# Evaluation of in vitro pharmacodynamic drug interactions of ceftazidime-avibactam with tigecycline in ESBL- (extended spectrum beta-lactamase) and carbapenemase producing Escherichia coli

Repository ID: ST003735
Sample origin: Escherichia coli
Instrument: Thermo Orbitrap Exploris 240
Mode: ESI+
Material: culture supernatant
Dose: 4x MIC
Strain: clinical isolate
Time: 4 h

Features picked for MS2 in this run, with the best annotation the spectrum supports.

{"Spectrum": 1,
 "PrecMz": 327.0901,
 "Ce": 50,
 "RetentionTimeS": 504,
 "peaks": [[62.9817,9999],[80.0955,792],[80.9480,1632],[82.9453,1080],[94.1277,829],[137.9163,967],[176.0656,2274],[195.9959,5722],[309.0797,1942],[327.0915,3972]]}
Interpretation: Unassigned.

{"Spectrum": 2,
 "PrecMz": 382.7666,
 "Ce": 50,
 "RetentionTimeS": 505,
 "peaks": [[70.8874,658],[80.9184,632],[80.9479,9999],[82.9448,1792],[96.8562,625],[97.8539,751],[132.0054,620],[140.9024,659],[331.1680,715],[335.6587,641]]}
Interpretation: Unknown.

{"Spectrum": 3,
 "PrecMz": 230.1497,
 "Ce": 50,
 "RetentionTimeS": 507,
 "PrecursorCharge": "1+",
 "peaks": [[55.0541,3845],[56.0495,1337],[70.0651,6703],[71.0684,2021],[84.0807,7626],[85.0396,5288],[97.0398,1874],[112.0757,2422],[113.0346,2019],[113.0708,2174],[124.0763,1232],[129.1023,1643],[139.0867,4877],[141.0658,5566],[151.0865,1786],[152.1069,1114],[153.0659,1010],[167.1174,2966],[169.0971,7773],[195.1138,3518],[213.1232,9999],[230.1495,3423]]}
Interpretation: Assigned ions: 213.1232 C10H17N2O3+, 169.0971 C8H13N2O2+. Likely formula C10H19N3O3 ([M+H]+, ion C10H20N3O3+). Estimated probability 0.83.
Candidates for C10H19N3O3 [M+H]+, with the chance of each: 13% CC(O)C1NC(=O)C(CCCCN)NC1=O (in silico) | 87% not listed
